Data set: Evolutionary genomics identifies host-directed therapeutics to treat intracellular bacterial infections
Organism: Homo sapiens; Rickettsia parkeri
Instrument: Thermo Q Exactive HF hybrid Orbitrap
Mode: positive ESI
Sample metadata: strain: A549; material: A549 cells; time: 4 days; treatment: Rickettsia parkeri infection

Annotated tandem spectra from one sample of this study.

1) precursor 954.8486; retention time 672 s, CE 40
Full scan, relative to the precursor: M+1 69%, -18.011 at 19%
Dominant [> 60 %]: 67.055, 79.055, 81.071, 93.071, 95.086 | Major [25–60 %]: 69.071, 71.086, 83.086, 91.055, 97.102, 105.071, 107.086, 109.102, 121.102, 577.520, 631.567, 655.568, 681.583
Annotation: [M+NH4]+ of TG 58:5, C61H108O6 (rule-based lipid annotation). Only the total of carbons and double bonds is known.
Assigned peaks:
  67.055: C5H7+
  69.071: C5H9+
  71.086: C5H11+
  79.055: C6H7+
  81.071: C6H9+
  83.086: C6H11+
  91.055: C7H7+
  93.071: C7H9+
  95.086: C7H11+
  97.102: C7H13+
  105.071: C8H9+
  107.086: C8H11+
  109.102: C8H13+
  121.102: C9H13+

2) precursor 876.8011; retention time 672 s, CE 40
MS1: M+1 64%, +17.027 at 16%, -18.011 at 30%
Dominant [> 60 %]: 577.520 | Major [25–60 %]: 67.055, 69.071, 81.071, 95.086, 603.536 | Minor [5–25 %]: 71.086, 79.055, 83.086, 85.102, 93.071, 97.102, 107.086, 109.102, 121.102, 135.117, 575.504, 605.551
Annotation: Lipid: TG 52:2 (C55H102O6, [M+NH4]+). Only the total of carbons and double bonds is known.
Assigned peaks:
  67.055: C5H7+
  69.071: C5H9+
  71.086: C5H11+
  79.055: C6H7+
  81.071: C6H9+
  83.086: C6H11+
  85.102: C6H13+
  93.071: C7H9+
  95.086: C7H11+
  97.102: C7H13+
  107.086: C8H11+
  109.102: C8H13+
  121.102: C9H13+
  135.117: C10H15+

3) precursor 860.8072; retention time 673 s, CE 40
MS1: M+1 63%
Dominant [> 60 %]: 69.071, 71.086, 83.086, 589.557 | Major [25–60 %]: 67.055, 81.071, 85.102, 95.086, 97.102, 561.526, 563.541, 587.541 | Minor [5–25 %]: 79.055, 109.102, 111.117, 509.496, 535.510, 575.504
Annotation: Ion C55H106NO5+, likely [M+NH4]+ of C55H102O5; structure open. Class: Glycerolipids.
Assigned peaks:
  67.055: C5H7+
  69.071: C5H9+
  71.086: C5H11+
  79.055: C6H7+
  81.071: C6H9+
  83.086: C6H11+
  85.102: C6H13+
  95.086: C7H11+
  97.102: C7H13+
  109.102: C8H13+
  111.117: C8H15+
  509.496: C33H65O3+
  561.526: C37H69O3+

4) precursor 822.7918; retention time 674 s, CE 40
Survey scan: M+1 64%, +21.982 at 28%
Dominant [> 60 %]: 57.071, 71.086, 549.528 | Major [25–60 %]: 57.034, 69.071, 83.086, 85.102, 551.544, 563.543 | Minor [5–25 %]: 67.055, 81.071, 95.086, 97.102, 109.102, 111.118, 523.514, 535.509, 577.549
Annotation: Ion formula probably C52H104NO5+.
Assigned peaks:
  57.034: C3H5O+
  57.071: C4H9+
  67.055: C5H7+
  69.071: C5H9+
  71.086: C5H11+
  81.071: C6H9+
  83.086: C6H11+
  85.102: C6H13+
  95.086: C7H11+
  97.102: C7H13+
  109.102: C8H13+
  111.118: C8H15+
  549.528: C36H69O3+
  551.544: C36H71O3+
  563.543: C37H71O3+

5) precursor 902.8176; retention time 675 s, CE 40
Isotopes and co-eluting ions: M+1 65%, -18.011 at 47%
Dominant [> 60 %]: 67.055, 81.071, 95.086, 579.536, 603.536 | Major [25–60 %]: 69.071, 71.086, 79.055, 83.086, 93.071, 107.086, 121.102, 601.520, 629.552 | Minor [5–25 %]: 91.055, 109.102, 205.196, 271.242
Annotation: triacylglycerol; TG 54:3; C57H104O6; [M+NH4]+. Only the total of carbons and double bonds is known.
Assigned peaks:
  67.055: C5H7+
  69.071: C5H9+
  71.086: C5H11+
  79.055: C6H7+
  81.071: C6H9+
  83.086: C6H11+
  91.055: C7H7+
  93.071: C7H9+
  95.086: C7H11+
  107.086: C8H11+
  109.102: C8H13+
  121.102: C9H13+
  205.196: C15H25+

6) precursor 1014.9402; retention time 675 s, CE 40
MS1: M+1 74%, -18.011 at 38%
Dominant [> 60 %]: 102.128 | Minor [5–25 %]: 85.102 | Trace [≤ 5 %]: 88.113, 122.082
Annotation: The ion is C65H124NO6+.
Assigned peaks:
  85.102: C6H13+

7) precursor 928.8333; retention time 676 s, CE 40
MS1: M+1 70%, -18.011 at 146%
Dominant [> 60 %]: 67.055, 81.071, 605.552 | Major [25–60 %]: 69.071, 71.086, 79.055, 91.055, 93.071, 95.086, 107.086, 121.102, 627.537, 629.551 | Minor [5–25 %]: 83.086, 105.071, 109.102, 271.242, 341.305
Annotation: [M+NH4]+ of TG 56:4, C59H106O6 (rule-based lipid annotation).
Assigned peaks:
  67.055: C5H7+
  69.071: C5H9+
  71.086: C5H11+
  79.055: C6H7+
  81.071: C6H9+
  83.086: C6H11+
  91.055: C7H7+
  93.071: C7H9+
  95.086: C7H11+
  105.071: C8H9+
  107.086: C8H11+
  109.102: C8H13+
  121.102: C9H13+
  627.537: C41H71O4+

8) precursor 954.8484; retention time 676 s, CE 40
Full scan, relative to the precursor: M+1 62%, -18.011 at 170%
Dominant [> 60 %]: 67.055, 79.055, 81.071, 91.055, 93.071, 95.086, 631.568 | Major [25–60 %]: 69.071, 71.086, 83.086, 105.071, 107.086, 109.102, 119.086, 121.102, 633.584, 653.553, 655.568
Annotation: Lipid: TG 58:5 (C61H108O6, [M+NH4]+). Sum composition; the individual chains are not resolved.
Assigned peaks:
  67.055: C5H7+
  69.071: C5H9+
  71.086: C5H11+
  79.055: C6H7+
  81.071: C6H9+
  83.086: C6H11+
  91.055: C7H7+
  93.071: C7H9+
  95.086: C7H11+
  105.071: C8H9+
  107.086: C8H11+
  109.102: C8H13+
  119.086: C9H11+
  121.102: C9H13+
  633.584: C41H77O4+
  653.553: C43H73O4+

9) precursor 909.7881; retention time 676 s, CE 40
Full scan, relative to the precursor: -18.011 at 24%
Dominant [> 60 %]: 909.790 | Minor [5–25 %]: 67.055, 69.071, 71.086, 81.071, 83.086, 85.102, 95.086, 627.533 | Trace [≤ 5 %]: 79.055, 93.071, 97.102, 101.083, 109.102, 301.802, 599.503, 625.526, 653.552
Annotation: Ion C57H106NaO6+, likely [M+Na]+ of C57H106O6; structure open.
Assigned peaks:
  67.055: C5H7+
  69.071: C5H9+
  71.086: C5H11+
  79.055: C6H7+
  81.071: C6H9+
  83.086: C6H11+
  85.102: C6H13+
  93.071: C7H9+
  95.086: C7H11+
  97.102: C7H13+
  109.102: C8H13+
  599.503: C37H68NaO4+
  653.552: C41H74NaO4+
  909.790: precursor

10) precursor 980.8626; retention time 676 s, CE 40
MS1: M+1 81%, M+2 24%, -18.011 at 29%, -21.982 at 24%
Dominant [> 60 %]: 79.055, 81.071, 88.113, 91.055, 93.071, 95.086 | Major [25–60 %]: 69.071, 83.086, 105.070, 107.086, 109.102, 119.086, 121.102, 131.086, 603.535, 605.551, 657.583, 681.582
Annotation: The ion is C63H114NO6+.
Assigned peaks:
  69.071: C5H9+
  79.055: C6H7+
  81.071: C6H9+
  83.086: C6H11+
  91.055: C7H7+
  93.071: C7H9+
  95.086: C7H11+
  105.070: C8H9+
  107.086: C8H11+
  109.102: C8H13+
  119.086: C9H11+
  121.102: C9H13+
  131.086: C10H11+

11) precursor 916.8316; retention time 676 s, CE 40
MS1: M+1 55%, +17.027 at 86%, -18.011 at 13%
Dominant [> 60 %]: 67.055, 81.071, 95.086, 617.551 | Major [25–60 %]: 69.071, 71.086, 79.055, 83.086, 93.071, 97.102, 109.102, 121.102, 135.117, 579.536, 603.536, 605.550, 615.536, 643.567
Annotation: The ion is C58H110NO6+.
Assigned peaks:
  67.055: C5H7+
  69.071: C5H9+
  71.086: C5H11+
  79.055: C6H7+
  81.071: C6H9+
  83.086: C6H11+
  93.071: C7H9+
  95.086: C7H11+
  97.102: C7H13+
  109.102: C8H13+
  121.102: C9H13+
  135.117: C10H15+

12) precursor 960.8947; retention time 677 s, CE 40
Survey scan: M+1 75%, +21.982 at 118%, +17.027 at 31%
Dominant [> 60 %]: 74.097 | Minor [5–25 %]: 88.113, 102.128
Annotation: The ion is C61H118NO6+.

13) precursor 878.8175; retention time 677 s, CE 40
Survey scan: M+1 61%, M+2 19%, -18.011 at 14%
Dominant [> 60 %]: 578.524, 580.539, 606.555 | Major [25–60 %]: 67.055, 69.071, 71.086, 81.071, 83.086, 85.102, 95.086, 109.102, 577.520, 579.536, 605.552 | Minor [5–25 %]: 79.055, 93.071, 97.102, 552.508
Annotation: Level 3: TG 52:1 | C55H104O6 | [M+NH4]+.
Assigned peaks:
  67.055: C5H7+
  69.071: C5H9+
  71.086: C5H11+
  79.055: C6H7+
  81.071: C6H9+
  83.086: C6H11+
  85.102: C6H13+
  93.071: C7H9+
  95.086: C7H11+
  97.102: C7H13+
  109.102: C8H13+

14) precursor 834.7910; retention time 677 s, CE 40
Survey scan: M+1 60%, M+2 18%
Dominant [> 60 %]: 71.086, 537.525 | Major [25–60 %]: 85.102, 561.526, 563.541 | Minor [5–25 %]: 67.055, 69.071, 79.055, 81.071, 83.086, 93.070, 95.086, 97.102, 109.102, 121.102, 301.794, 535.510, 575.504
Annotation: Ion C53H104NO5+, likely [M+NH4]+ of C53H100O5; structure open. Class: Glycerolipids.
Assigned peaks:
  67.055: C5H7+
  69.071: C5H9+
  71.086: C5H11+
  79.055: C6H7+
  81.071: C6H9+
  83.086: C6H11+
  85.102: C6H13+
  93.070: C7H9+
  95.086: C7H11+
  97.102: C7H13+
  109.102: C8H13+
  121.102: C9H13+
  561.526: C37H69O3+

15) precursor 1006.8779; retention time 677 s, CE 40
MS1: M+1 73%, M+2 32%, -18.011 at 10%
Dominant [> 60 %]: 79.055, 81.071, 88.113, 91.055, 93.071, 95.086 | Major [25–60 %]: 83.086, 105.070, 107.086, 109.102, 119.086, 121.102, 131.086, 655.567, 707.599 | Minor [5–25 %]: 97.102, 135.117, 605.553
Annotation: The ion is C65H116NO6+.
Assigned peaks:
  79.055: C6H7+
  81.071: C6H9+
  83.086: C6H11+
  91.055: C7H7+
  93.071: C7H9+
  95.086: C7H11+
  97.102: C7H13+
  105.070: C8H9+
  107.086: C8H11+
  109.102: C8H13+
  119.086: C9H11+
  121.102: C9H13+
  131.086: C10H11+
  135.117: C10H15+
  605.553: C39H73O4+

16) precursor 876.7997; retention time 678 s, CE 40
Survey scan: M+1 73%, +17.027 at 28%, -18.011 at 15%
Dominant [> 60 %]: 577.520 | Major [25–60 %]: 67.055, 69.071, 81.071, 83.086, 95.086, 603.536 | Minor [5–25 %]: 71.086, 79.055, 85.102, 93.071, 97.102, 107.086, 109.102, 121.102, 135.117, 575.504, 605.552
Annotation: Level 3: TG 52:2 | C55H102O6 | [M+NH4]+.
Assigned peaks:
  67.055: C5H7+
  69.071: C5H9+
  71.086: C5H11+
  79.055: C6H7+
  81.071: C6H9+
  83.086: C6H11+
  85.102: C6H13+
  93.071: C7H9+
  95.086: C7H11+
  97.102: C7H13+
  107.086: C8H11+
  109.102: C8H13+
  121.102: C9H13+
  135.117: C10H15+

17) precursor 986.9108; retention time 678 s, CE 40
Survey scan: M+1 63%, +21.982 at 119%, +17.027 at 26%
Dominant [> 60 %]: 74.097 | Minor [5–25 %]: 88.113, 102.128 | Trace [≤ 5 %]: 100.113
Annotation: The ion is C63H120NO6+.

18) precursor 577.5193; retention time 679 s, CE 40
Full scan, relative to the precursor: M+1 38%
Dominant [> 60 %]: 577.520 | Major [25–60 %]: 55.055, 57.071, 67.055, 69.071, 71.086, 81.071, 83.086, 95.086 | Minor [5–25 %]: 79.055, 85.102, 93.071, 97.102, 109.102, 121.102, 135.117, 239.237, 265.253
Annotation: The ion is C37H69O4+.
Assigned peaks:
  55.055: C4H7+
  57.071: C4H9+
  67.055: C5H7+
  69.071: C5H9+
  71.086: C5H11+
  79.055: C6H7+
  81.071: C6H9+
  83.086: C6H11+
  85.102: C6H13+
  93.071: C7H9+
  95.086: C7H11+
  97.102: C7H13+
  109.102: C8H13+
  121.102: C9H13+
  135.117: C10H15+
  577.520: precursor

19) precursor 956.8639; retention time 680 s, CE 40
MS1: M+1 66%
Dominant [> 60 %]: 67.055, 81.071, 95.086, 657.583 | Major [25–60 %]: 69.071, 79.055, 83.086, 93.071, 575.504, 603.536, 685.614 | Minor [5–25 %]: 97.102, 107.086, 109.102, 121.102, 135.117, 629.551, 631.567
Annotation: Level 3: TG 58:4 | C61H110O6 | [M+NH4]+. Sum composition; the individual chains are not resolved.
Assigned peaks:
  67.055: C5H7+
  69.071: C5H9+
  79.055: C6H7+
  81.071: C6H9+
  83.086: C6H11+
  93.071: C7H9+
  95.086: C7H11+
  97.102: C7H13+
  107.086: C8H11+
  109.102: C8H13+
  121.102: C9H13+
  135.117: C10H15+

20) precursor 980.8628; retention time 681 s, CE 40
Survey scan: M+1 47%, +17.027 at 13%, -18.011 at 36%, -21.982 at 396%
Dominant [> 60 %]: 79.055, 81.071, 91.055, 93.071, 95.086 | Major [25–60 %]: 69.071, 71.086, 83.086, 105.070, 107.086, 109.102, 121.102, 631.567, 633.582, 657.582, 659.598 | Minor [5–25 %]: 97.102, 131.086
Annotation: Ion formula probably C63H114NO6+.
Assigned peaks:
  69.071: C5H9+
  71.086: C5H11+
  79.055: C6H7+
  81.071: C6H9+
  83.086: C6H11+
  91.055: C7H7+
  93.071: C7H9+
  95.086: C7H11+
  97.102: C7H13+
  105.070: C8H9+
  107.086: C8H11+
  109.102: C8H13+
  121.102: C9H13+
  131.086: C10H11+

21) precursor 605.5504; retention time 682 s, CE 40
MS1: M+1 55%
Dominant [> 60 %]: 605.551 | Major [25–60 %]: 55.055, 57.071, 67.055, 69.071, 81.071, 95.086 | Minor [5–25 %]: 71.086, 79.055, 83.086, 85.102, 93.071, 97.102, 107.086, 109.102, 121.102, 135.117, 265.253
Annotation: Ion C39H73O4+, likely [M+H-H2O]+ of C39H74O5; structure open.
Assigned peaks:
  55.055: C4H7+
  57.071: C4H9+
  67.055: C5H7+
  69.071: C5H9+
  71.086: C5H11+
  79.055: C6H7+
  81.071: C6H9+
  83.086: C6H11+
  85.102: C6H13+
  93.071: C7H9+
  95.086: C7H11+
  97.102: C7H13+
  107.086: C8H11+
  109.102: C8H13+
  121.102: C9H13+
  135.117: C10H15+
  605.551: precursor

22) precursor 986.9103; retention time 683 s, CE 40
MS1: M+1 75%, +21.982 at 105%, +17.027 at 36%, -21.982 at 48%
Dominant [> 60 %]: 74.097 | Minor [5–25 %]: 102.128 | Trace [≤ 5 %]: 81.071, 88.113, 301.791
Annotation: The ion is C63H120NO6+. Class: Glycerolipids.

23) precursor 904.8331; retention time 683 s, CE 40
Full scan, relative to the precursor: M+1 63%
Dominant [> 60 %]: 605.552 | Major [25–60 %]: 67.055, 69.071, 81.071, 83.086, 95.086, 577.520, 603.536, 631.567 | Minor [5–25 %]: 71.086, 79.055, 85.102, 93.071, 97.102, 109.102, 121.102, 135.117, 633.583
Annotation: Level 3: TG 54:2 | C57H106O6 | [M+NH4]+. Sum composition; the individual chains are not resolved.
Assigned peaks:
  67.055: C5H7+
  69.071: C5H9+
  71.086: C5H11+
  79.055: C6H7+
  81.071: C6H9+
  83.086: C6H11+
  85.102: C6H13+
  93.071: C7H9+
  95.086: C7H11+
  97.102: C7H13+
  109.102: C8H13+
  121.102: C9H13+
  135.117: C10H15+

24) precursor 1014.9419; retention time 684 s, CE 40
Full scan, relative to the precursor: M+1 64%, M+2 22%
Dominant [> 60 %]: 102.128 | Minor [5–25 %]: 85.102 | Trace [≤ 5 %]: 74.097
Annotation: The ion is C65H124NO6+.
Assigned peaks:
  85.102: C6H13+

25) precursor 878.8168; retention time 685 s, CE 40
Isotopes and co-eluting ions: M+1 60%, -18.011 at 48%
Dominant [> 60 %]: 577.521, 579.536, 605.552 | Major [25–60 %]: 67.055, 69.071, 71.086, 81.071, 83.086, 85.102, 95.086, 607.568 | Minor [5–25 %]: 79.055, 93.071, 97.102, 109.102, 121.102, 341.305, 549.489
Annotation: Level 3: TG 52:1 | C55H104O6 | [M+NH4]+.
Assigned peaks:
  67.055: C5H7+
  69.071: C5H9+
  71.086: C5H11+
  79.055: C6H7+
  81.071: C6H9+
  83.086: C6H11+
  85.102: C6H13+
  93.071: C7H9+
  95.086: C7H11+
  97.102: C7H13+
  109.102: C8H13+
  121.102: C9H13+

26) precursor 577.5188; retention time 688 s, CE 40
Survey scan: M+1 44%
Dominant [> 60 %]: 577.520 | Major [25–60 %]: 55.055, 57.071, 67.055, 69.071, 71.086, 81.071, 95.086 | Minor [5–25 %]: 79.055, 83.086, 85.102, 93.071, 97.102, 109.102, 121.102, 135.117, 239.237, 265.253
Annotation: The ion is C37H69O4+.
Assigned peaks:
  55.055: C4H7+
  57.071: C4H9+
  67.055: C5H7+
  69.071: C5H9+
  71.086: C5H11+
  79.055: C6H7+
  81.071: C6H9+
  83.086: C6H11+
  85.102: C6H13+
  93.071: C7H9+
  95.086: C7H11+
  97.102: C7H13+
  109.102: C8H13+
  121.102: C9H13+
  135.117: C10H15+
  577.520: precursor

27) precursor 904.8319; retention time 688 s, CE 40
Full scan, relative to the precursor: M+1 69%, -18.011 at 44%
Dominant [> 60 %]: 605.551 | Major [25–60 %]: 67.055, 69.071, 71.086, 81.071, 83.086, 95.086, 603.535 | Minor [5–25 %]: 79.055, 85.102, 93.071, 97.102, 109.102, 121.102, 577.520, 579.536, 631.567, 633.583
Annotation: [M+NH4]+ of TG 54:2, C57H106O6 (rule-based lipid annotation).
Assigned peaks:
  67.055: C5H7+
  69.071: C5H9+
  71.086: C5H11+
  79.055: C6H7+
  81.071: C6H9+
  83.086: C6H11+
  85.102: C6H13+
  93.071: C7H9+
  95.086: C7H11+
  97.102: C7H13+
  109.102: C8H13+
  121.102: C9H13+

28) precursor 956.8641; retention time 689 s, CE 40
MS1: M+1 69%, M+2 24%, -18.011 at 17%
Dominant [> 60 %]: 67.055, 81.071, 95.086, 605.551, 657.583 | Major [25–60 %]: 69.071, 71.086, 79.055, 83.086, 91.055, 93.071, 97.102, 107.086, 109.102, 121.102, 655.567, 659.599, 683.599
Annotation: [M+NH4]+ of TG 58:4, C61H110O6 (rule-based lipid annotation).
Assigned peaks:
  67.055: C5H7+
  69.071: C5H9+
  71.086: C5H11+
  79.055: C6H7+
  81.071: C6H9+
  83.086: C6H11+
  91.055: C7H7+
  93.071: C7H9+
  95.086: C7H11+
  97.102: C7H13+
  107.086: C8H11+
  109.102: C8H13+
  121.102: C9H13+

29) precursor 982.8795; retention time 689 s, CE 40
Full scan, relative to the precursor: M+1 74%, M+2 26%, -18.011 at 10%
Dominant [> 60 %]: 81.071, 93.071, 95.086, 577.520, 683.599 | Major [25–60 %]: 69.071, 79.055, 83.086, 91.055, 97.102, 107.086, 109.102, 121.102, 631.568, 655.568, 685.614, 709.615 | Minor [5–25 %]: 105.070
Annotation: Lipid: TG 60:5 (C63H112O6, [M+NH4]+). Only the total of carbons and double bonds is known.
Assigned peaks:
  69.071: C5H9+
  79.055: C6H7+
  81.071: C6H9+
  83.086: C6H11+
  91.055: C7H7+
  93.071: C7H9+
  95.086: C7H11+
  97.102: C7H13+
  105.070: C8H9+
  107.086: C8H11+
  109.102: C8H13+
  121.102: C9H13+
  655.568: C43H75O4+
